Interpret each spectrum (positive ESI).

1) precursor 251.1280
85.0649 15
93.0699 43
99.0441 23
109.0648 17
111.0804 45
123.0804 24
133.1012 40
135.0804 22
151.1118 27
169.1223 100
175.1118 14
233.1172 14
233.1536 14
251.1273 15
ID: Composition C14H19O4+; not identified further. Estimated probability 0.99. RT 4.5 min.
Assigned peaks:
m/z 85.0649 C5H9O+
m/z 93.0699 C7H9+
m/z 99.0441 C5H7O2+
m/z 109.0648 C7H9O+
m/z 111.0804 C7H11O+
m/z 151.1118 C10H15O+
m/z 169.1223 C10H17O2+ (loss of C4H2O2)
m/z 175.1118 C12H15O+ (loss of C2H4O3)
m/z 233.1172 C14H17O3+ (loss of H2O)
m/z 251.1273 C14H19O4+ (precursor)

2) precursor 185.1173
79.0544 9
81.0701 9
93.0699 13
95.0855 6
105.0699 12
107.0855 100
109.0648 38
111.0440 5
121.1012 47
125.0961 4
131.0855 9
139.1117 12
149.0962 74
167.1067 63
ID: Level 3: related to the [M+H]+ ion of Loliolide, CC1(C)CC(O)CC2(C)OC(=O)C=C12, with -C (-12.0000 Da). So [M+H]+ of C10H16O3. Treat the relationship as a lead only. RT 4.6 min.
Assigned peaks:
m/z 79.0544 C6H7+
m/z 81.0701 C6H9+
m/z 93.0699 C7H9+ (loss of C3H8O3)
m/z 95.0855 C7H11+ (loss of C3H6O3)
m/z 105.0699 C8H9+ (loss of C2H8O3)
m/z 107.0855 C8H11+ (loss of C2H6O3)
m/z 109.0648 C7H9O+ (loss of C3H8O2)
m/z 111.0440 C6H7O2+ (loss of C4H10O)
m/z 131.0855 C10H11+ (loss of 3 H2O)
m/z 139.1117 C9H15O+ (loss of CH2O2)

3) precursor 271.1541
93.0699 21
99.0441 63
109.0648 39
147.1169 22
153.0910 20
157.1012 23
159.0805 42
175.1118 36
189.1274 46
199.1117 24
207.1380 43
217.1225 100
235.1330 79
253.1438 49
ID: Composition C14H23O5+; not identified further. Estimated probability 1.00. RT 4.8 min.
Assigned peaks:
m/z 93.0699 C7H9+
m/z 99.0441 C5H7O2+
m/z 109.0648 C7H9O+
m/z 147.1169 C11H15+
m/z 157.1012 C12H13+
m/z 159.0805 C11H11O+
m/z 175.1118 C12H15O+ (loss of C2H8O4)
m/z 189.1274 C13H17O+ (loss of CH6O4)
m/z 199.1117 C14H15O+ (loss of H8O4)
m/z 207.1380 C13H19O2+ (loss of CH2O2 + H2O)
m/z 217.1225 C14H17O2+ (loss of 3 H2O)
m/z 235.1330 C14H19O3+ (loss of 2 H2O)
m/z 253.1438 C14H21O4+ (loss of H2O)

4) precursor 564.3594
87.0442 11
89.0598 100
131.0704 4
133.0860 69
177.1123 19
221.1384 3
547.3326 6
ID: [M+NH4]+, C24H50O13, OCCOCCOCCOCCOCCOCCOCCOCCOCCOCCOCCOCCO, dodecaethylene glycol [level 2]. Compound class: Organooxygen compounds. RT 4.5 min.
Assigned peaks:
m/z 87.0442 C4H7O2+
m/z 89.0598 C4H9O2+ from *CCOCCO
m/z 131.0704 C6H11O3+
m/z 177.1123 C8H17O4+ from *CCOCCOCCOCCO
m/z 221.1384 C10H21O5+ from *CCOCCOCCOCCOCCO
m/z 547.3326 C24H51O13+ (loss of NH3)

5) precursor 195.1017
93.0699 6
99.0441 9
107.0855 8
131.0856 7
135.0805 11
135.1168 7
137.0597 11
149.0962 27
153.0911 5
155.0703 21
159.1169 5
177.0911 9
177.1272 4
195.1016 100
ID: Composition C11H15O3+; not identified further. Estimated probability 1.00. RT 4.7 min.
Assigned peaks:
m/z 93.0699 C7H9+
m/z 99.0441 C5H7O2+ (loss of C6H8O)
m/z 107.0855 C8H11+ (loss of C3H4O3)
m/z 131.0856 C10H11+ (loss of CH2O2 + H2O)
m/z 137.0597 C8H9O2+ (loss of C3H6O)
m/z 155.0703 C8H11O3+ (loss of C3H4)
m/z 177.0911 C11H13O2+ (loss of H2O)
m/z 195.1016 C11H15O3+ (precursor)

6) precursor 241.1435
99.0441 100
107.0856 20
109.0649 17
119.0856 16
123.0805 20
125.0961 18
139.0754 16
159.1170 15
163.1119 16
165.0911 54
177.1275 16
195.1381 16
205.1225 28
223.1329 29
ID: Composition C13H21O4+; not identified further. Estimated probability 0.99. RT 4.5 min.
Assigned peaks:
m/z 99.0441 C5H7O2+
m/z 107.0856 C8H11+
m/z 109.0649 C7H9O+
m/z 119.0856 C9H11+
m/z 159.1170 C12H15+ (loss of CH6O4)
m/z 163.1119 C11H15O+ (loss of C2H6O3)
m/z 177.1275 C12H17O+ (loss of CH2O2 + H2O)
m/z 195.1381 C12H19O2+ (loss of CH2O2)
m/z 205.1225 C13H17O2+ (loss of 2 H2O)
m/z 223.1329 C13H19O3+ (loss of H2O)
Possible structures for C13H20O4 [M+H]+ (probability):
tridecane-2,5,8,11-tetrone, CCC(=O)CCC(=O)CCC(=O)CCC(C)=O 0.10
tridecane-2,5,8,12-tetrone, CC(=O)CCCC(=O)CCC(=O)CCC(C)=O 0.06
tridecane-2,5,9,12-tetrone, CC(=O)CCC(=O)CCCC(=O)CCC(C)=O 0.06
none of these 0.78

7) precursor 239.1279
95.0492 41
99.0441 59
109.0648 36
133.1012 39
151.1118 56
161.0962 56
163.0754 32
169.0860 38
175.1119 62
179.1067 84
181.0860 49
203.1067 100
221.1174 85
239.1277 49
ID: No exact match. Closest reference: artemisinin, CC1CCC2C(C)C(=O)OC3OC4(C)CCC1C32OO4 ([M+H-H2O]+ 265.1434), shifted by -26.0157 (-C2H2). That gives C13H19O4+. The link is tentative. RT 4.7 min.
Assigned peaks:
m/z 95.0492 C6H7O+
m/z 99.0441 C5H7O2+
m/z 109.0648 C7H9O+
m/z 151.1118 C10H15O+ (loss of C3H4O3)
m/z 161.0962 C11H13O+ (loss of C2H6O3)
m/z 163.0754 C10H11O2+ (loss of C3H8O2)
m/z 175.1119 C12H15O+ (loss of CH2O2 + H2O)
m/z 179.1067 C11H15O2+ (loss of C2H4O2)
m/z 181.0860 C10H13O3+ (loss of C3H6O)
m/z 203.1067 C13H15O2+ (loss of 2 H2O)
m/z 221.1174 C13H17O3+ (loss of H2O)
m/z 239.1277 C13H19O4+ (precursor)

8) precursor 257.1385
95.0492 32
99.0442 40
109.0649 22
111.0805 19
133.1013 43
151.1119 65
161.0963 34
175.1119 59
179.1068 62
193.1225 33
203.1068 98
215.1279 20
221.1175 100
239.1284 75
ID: Composition C13H21O5+; not identified further. Estimated probability 1.00. RT 4.6 min.
Assigned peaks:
m/z 95.0492 C6H7O+
m/z 99.0442 C5H7O2+
m/z 109.0649 C7H9O+
m/z 111.0805 C7H11O+
m/z 151.1119 C10H15O+
m/z 161.0963 C11H13O+ (loss of C2H8O4)
m/z 175.1119 C12H15O+ (loss of CH6O4)
m/z 179.1068 C11H15O2+ (loss of C2H6O3)
m/z 193.1225 C12H17O2+ (loss of CH2O2 + H2O)
m/z 203.1068 C13H15O2+ (loss of 3 H2O)
m/z 215.1279 C11H19O4+ (loss of C2H2O)
m/z 221.1175 C13H17O3+ (loss of 2 H2O)
m/z 239.1284 C13H19O4+ (loss of H2O)

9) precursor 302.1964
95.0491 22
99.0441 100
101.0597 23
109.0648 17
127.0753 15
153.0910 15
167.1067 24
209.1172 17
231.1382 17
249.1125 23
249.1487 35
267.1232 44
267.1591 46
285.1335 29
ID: Likely formula C15H24O5 ([M+NH4]+, ion C15H28NO5+). Estimated probability 0.96. RT 4.6 min.
Assigned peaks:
m/z 95.0491 C6H7O+
m/z 99.0441 C5H7O2+
m/z 101.0597 C5H9O2+
m/z 109.0648 C7H9O+
m/z 209.1172 C12H17O3+ (loss of C3H11NO2)
m/z 231.1382 C15H19O2+ (loss of H9NO3)
m/z 249.1487 C15H21O3+ (loss of 2 H2O + NH3)
m/z 267.1591 C15H23O4+ (loss of H2O + NH3)

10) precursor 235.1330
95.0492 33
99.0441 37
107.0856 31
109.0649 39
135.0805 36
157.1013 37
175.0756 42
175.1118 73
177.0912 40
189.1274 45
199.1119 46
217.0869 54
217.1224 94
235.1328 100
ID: Composition C14H19O3+; not identified further. Estimated probability 0.99. RT 4.7 min.
Assigned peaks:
m/z 95.0492 C6H7O+
m/z 99.0441 C5H7O2+
m/z 107.0856 C8H11+
m/z 109.0649 C7H9O+
m/z 157.1013 C12H13+ (loss of C2H6O3)
m/z 175.0756 C11H11O2+ (loss of C3H8O)
m/z 175.1118 C12H15O+ (loss of C2H4O2)
m/z 177.0912 C11H13O2+ (loss of C3H6O)
m/z 189.1274 C13H17O+ (loss of CH2O2)
m/z 199.1119 C14H15O+ (loss of 2 H2O)
m/z 217.1224 C14H17O2+ (loss of H2O)
m/z 235.1328 C14H19O3+ (precursor)

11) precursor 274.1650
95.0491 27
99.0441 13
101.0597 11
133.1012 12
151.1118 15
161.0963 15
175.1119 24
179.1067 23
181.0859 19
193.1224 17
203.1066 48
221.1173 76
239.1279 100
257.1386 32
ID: Composition C13H24NO5+; not identified further. Estimated probability 1.00. RT 4.6 min.
Assigned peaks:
m/z 95.0491 C6H7O+
m/z 99.0441 C5H7O2+
m/z 101.0597 C5H9O2+
m/z 151.1118 C10H15O+
m/z 161.0963 C11H13O+
m/z 175.1119 C12H15O+ (loss of CH9NO4)
m/z 179.1067 C11H15O2+ (loss of C2H9NO3)
m/z 181.0859 C10H13O3+ (loss of C3H11NO2)
m/z 193.1224 C12H17O2+ (loss of CH7NO3)
m/z 203.1066 C13H15O2+ (loss of H9NO3)
m/z 221.1173 C13H17O3+ (loss of 2 H2O + NH3)
m/z 239.1279 C13H19O4+ (loss of H2O + NH3)
m/z 257.1386 C13H21O5+ (loss of NH3)

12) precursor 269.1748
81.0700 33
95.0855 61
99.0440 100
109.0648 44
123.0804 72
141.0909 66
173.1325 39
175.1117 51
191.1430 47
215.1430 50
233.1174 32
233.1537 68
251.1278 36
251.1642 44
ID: Composition C15H25O4+; not identified further. Estimated probability 0.99. RT 4.7 min.
Assigned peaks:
m/z 81.0700 C6H9+
m/z 95.0855 C7H11+
m/z 99.0440 C5H7O2+
m/z 109.0648 C7H9O+
m/z 141.0909 C8H13O2+
m/z 173.1325 C13H17+ (loss of C2H8O4)
m/z 175.1117 C12H15O+ (loss of C3H10O3)
m/z 191.1430 C13H19O+ (loss of C2H6O3)
m/z 215.1430 C15H19O+ (loss of 3 H2O)
m/z 233.1537 C15H21O2+ (loss of 2 H2O)
m/z 251.1642 C15H23O3+ (loss of H2O)

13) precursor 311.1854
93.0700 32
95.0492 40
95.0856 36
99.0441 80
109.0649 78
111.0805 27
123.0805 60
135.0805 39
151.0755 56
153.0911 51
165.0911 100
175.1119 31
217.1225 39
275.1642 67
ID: Composition C17H27O5+; not identified further. Estimated probability 0.97. RT 4.6 min.
Assigned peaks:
m/z 93.0700 C7H9+
m/z 95.0492 C6H7O+
m/z 95.0856 C7H11+
m/z 99.0441 C5H7O2+
m/z 109.0649 C7H9O+
m/z 111.0805 C7H11O+
m/z 151.0755 C9H11O2+
m/z 175.1119 C12H15O+
m/z 217.1225 C14H17O2+ (loss of C3H10O3)
m/z 275.1642 C17H23O3+ (loss of 2 H2O)

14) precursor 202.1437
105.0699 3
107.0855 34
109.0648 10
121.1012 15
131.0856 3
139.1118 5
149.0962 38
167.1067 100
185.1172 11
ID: Likely formula C10H16O3 ([M+NH4]+, ion C10H20NO3+). Class: Lactones. Estimated probability 0.99. RT 4.7 min.
Assigned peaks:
m/z 107.0855 C8H11+ (loss of C2H9NO3)
m/z 109.0648 C7H9O+ (loss of C3H11NO2)
m/z 139.1118 C9H15O+ (loss of CH5NO2)
m/z 185.1172 C10H17O3+ (loss of NH3)
Possible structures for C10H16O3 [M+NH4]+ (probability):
CC(=O)CCCCC1CCC(=O)O1 (in silico) 0.17
CC(=O)CCC1CC(=O)OC1(C)C 0.03
6,6-dimethyl-5-(2-oxopropyl)oxan-2-one, CC(=O)CC1CCC(=O)OC1(C)C 0.03
none of these 0.77

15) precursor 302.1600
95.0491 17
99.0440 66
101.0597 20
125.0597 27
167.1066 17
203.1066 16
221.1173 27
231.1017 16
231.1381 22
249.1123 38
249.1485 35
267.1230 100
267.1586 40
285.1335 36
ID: Likely formula C14H20O6 ([M+NH4]+, ion C14H24NO6+). Estimated probability 0.99. RT 4.5 min.
Assigned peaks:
m/z 95.0491 C6H7O+
m/z 99.0440 C5H7O2+
m/z 101.0597 C5H9O2+
m/z 203.1066 C13H15O2+ (loss of CH9NO4)
m/z 221.1173 C13H17O3+ (loss of CH7NO3)
m/z 231.1017 C14H15O3+ (loss of H9NO3)
m/z 249.1123 C14H17O4+ (loss of 2 H2O + NH3)
m/z 267.1230 C14H19O5+ (loss of H2O + NH3)
m/z 285.1335 C14H21O6+ (loss of NH3)

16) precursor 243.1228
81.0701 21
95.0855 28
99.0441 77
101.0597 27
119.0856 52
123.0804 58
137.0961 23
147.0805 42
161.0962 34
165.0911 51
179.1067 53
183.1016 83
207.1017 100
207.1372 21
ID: Composition C12H19O5+; not identified further. Estimated probability 1.00. RT 4.7 min.
Assigned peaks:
m/z 81.0701 C6H9+
m/z 95.0855 C7H11+
m/z 99.0441 C5H7O2+
m/z 101.0597 C5H9O2+
m/z 119.0856 C9H11+
m/z 147.0805 C10H11O+ (loss of C2H8O4)
m/z 161.0962 C11H13O+ (loss of CH6O4)
m/z 179.1067 C11H15O2+ (loss of CH2O2 + H2O)
m/z 183.1016 C10H15O3+ (loss of C2H4O2)
m/z 207.1017 C12H15O3+ (loss of 2 H2O)

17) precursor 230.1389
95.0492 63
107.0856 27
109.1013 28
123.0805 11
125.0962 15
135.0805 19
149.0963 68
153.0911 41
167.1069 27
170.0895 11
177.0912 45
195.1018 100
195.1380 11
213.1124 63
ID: Composition C11H20NO4+; not identified further. Estimated probability 1.00. RT 4.5 min.
Assigned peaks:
m/z 95.0492 C6H7O+
m/z 107.0856 C8H11+
m/z 109.1013 C8H13+
m/z 177.0912 C11H13O2+ (loss of 2 H2O + NH3)
m/z 195.1018 C11H15O3+ (loss of H2O + NH3)
m/z 213.1124 C11H17O4+ (loss of NH3)

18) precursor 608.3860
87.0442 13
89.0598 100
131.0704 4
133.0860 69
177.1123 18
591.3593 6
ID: Tentative: HO-PEG13-OH (C26H54O14, [M+NH4]+), OCCOCCOCCOCCOCCOCCOCCOCCOCCOCCOCCOCCOCCO, or a close isomer. RT 4.6 min.
Assigned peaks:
m/z 87.0442 C4H7O2+
m/z 89.0598 C4H9O2+
m/z 177.1123 C8H17O4+

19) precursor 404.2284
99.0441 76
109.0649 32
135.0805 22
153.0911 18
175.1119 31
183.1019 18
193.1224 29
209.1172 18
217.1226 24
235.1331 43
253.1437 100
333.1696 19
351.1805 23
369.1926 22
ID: Likely formula C19H30O8 ([M+NH4]+, ion C19H34NO8+). Estimated probability 0.99. RT 4.7 min.
Assigned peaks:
m/z 99.0441 C5H7O2+
m/z 109.0649 C7H9O+
m/z 175.1119 C12H15O+
m/z 183.1019 C10H15O3+
m/z 193.1224 C12H17O2+
m/z 209.1172 C12H17O3+
m/z 217.1226 C14H17O2+
m/z 253.1437 C14H21O4+
m/z 333.1696 C19H25O5+ (loss of H9NO3)
m/z 351.1805 C19H27O6+ (loss of 2 H2O + NH3)

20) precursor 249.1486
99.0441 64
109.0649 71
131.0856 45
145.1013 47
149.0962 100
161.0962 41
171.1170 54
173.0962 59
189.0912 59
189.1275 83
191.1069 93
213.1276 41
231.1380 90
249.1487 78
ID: Composition C15H21O3+; not identified further. Estimated probability 1.00. RT 4.5 min.
Assigned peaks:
m/z 99.0441 C5H7O2+
m/z 109.0649 C7H9O+
m/z 131.0856 C10H11+
m/z 161.0962 C11H13O+ (loss of C4H8O2)
m/z 171.1170 C13H15+ (loss of C2H6O3)
m/z 173.0962 C12H13O+ (loss of C3H8O2)
m/z 189.0912 C12H13O2+ (loss of C3H8O)
m/z 189.1275 C13H17O+ (loss of C2H4O2)
m/z 191.1069 C12H15O2+ (loss of C3H6O)
m/z 213.1276 C15H17O+ (loss of 2 H2O)
m/z 231.1380 C15H19O2+ (loss of H2O)
m/z 249.1487 C15H21O3+ (precursor)

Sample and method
Source given for the study: environmental samples
Instrument: Q Exactive
Preparation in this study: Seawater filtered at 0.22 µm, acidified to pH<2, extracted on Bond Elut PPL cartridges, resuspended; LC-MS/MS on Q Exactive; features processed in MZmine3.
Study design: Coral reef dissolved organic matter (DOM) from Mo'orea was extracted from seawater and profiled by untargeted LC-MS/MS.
Method: Q Exactive LC-MS/MS, PPL extract
Material: seawater DOM (PPL extract)
Setting: coral reef, Mo'orea
Project: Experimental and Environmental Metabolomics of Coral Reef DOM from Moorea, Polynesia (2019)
